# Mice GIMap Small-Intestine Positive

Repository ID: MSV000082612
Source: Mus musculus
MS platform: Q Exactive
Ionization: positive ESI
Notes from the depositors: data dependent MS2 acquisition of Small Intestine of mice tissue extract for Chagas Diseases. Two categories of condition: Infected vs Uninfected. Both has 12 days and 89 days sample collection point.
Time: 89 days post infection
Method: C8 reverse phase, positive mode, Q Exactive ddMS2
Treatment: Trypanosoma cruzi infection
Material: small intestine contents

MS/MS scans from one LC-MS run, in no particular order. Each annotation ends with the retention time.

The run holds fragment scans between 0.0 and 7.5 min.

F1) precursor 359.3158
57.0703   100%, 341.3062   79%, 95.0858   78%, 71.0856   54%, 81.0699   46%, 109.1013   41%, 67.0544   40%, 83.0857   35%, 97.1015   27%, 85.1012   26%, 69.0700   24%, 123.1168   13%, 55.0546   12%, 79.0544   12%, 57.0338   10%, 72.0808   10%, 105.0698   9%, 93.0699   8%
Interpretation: Ion C21H43O4+, likely [M+H]+ of C21H42O4; structure open. Class: Glycerolipids. (p = 0.97). tR 7.2 min.
Peak assignments: 55.0546: C4H7+ | 57.0338: C3H5O+ | 57.0703: C4H9+ | 67.0544: C5H7+ | 69.0700: C5H9+ | 71.0856: C5H11+ | 79.0544: C6H7+ | 81.0699: C6H9+ | 83.0857: C6H11+ | 85.1012: C6H13+ | 93.0699: C7H9+ | 95.0858: C7H11+ | 97.1015: C7H13+ | 105.0698: C8H9+ | 109.1013: C8H13+ | 123.1168: C9H15+ | 341.3062: C21H41O3+

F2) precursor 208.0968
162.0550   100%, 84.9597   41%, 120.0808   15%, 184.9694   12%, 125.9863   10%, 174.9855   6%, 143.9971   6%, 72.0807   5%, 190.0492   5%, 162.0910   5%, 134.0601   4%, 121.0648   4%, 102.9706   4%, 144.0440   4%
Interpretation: Ion C11H14NO3+, likely [M+H]+ of C11H13NO3; structure open. (p = 0.91). tR 6.4 min.
Peak assignments: 72.0807: C4H10N+ | 120.0808: C8H10N+ | 134.0601: C8H8NO+ | 162.0550: C9H8NO2+ | 162.0910: C10H12NO+
Ranked candidates for C11H13NO3 [M+H]+: 48% N-acetylphenylalanine, CC(=O)NC(Cc1ccccc1)C(=O)O | 4% ethyl 2-acetamidobenzoate, CCOC(=O)c1ccccc1NC(C)=O | 48% something else

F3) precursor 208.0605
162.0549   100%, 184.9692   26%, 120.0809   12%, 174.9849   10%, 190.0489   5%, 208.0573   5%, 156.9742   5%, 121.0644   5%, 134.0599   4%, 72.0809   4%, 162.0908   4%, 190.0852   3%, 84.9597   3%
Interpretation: Ion C10H10NO4+, likely [M+H]+ of C10H9NO4; structure open. (p = 0.97). tR 6.8 min.
Peak assignments: 120.0809: C8H10N+ | 121.0644: C8H9O+ | 134.0599: C8H8NO+ | 162.0549: C9H8NO2+
Ranked candidates for C10H9NO4 [M+H]+: 15% 2-(6-hydroxy-2-oxo-1,3-dihydroindol-3-yl)acetic acid, O=C(O)CC1C(=O)Nc2cc(O)ccc21 | 7% 2-(5-hydroxy-2-oxo-1,3-dihydroindol-3-yl)acetic acid, O=C(O)CC1C(=O)Nc2ccc(O)cc21 (in silico) | 4% 2-(7-hydroxy-2-oxo-1,3-dihydroindol-3-yl)acetic acid, O=C(O)CC1C(=O)Nc2c(O)cccc21 | 74% something else

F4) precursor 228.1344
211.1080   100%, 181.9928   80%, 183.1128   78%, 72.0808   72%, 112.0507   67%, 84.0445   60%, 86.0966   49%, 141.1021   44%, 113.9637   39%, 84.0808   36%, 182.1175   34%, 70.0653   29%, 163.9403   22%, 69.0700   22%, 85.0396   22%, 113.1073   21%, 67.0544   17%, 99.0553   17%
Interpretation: Ion formula C10H18N3O3+; adduct and structure open. (p = 0.99). tR 6.8 min.
Peak assignments: 67.0544: C5H7+ | 69.0700: C5H9+ | 70.0653: C4H8N+ | 72.0808: C4H10N+ | 84.0445: C4H6NO+ | 84.0808: C5H10N+ | 85.0396: C3H5N2O+ | 86.0966: C5H12N+ | 99.0553: C4H7N2O+ | 112.0507: C4H6N3O+ | 113.1073: C6H13N2+ | 141.1021: C7H13N2O+ | 183.1128: C9H15N2O2+ | 211.1080: C10H15N2O3+
Ranked candidates for C10H17N3O3 [M+H]+: 10% Cordycedipeptide A, CCC(C)C1NC(=O)C(CC(N)=O)NC1=O | 9% CC(C)C1NC(=O)C(CCC(N)=O)NC1=O (in silico) | 7% CC(C)CC1NC(=O)C(CC(N)=O)NC1=O | 74% something else

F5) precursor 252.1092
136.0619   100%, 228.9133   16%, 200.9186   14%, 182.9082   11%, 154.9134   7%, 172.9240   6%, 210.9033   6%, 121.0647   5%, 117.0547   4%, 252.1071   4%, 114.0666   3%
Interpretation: Ion C10H14N5O3+, likely [M+H]+ of C10H13N5O3; structure open. (p = 0.98). tR 6.6 min.
Peak assignments: 117.0547: C5H9O3+ | 136.0619: C5H6N5+ | 252.1071: C10H14N5O3+ precursor
Ranked candidates for C10H13N5O3 [M+H]+: 21% Deoxyadenosine, Nc1ncnc2c1ncn2C1CC(O)C(CO)O1 | 11% 5'-deoxyadenosine, CC1OC(n2cnc3c(N)ncnc32)C(O)C1O | 10% cordycepin, Nc1ncnc2c1ncn2C1OC(CO)CC1O | 58% something else

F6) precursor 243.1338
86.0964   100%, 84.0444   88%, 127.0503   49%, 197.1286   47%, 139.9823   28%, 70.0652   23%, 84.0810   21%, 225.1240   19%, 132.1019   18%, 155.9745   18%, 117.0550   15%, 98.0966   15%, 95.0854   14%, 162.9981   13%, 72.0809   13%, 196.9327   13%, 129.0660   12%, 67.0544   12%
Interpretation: Ion formula C11H19N2O4+; adduct and structure open. Class: Carboxylic acids and derivatives. (p = 1.00). tR 6.4 min.
Peak assignments: 67.0544: C5H7+ | 70.0652: C4H8N+ | 72.0809: C4H10N+ | 84.0444: C4H6NO+ | 84.0810: C5H10N+ | 86.0964: C5H12N+ | 95.0854: C7H11+ | 98.0966: C6H12N+ | 117.0550: C5H9O3+ | 127.0503: C5H7N2O2+ | 129.0660: C5H9N2O2+ | 132.1019: C6H14NO2+ | 197.1286: C10H17N2O2+ | 225.1240: C11H17N2O3+

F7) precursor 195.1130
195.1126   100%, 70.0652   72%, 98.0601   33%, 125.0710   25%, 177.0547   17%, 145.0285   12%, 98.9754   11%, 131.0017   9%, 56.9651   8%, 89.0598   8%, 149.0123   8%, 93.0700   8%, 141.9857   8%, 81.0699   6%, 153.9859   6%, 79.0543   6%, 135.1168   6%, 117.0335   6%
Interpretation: Ion formula C10H15N2O2+; adduct and structure open. (p = 0.93). tR 6.8 min.
Peak assignments: 70.0652: C4H8N+ | 79.0543: C6H7+ | 81.0699: C6H9+ | 93.0700: C7H9+ | 98.0601: C5H8NO+ | 117.0335: C8H5O+ | 125.0710: C6H9N2O+ | 195.1126: C10H15N2O2+ precursor
Ranked candidates for C10H14N2O2 [M+H]+: 36% O=C1C2CCCN2C(=O)C2CCCN12 | 8% C=CCC1NC(=O)C2CCCN2C1=O | 4% 3,6-bis(prop-2-enyl)piperazine-2,5-dione, C=CCC1NC(=O)C(CC=C)NC1=O | 52% something else
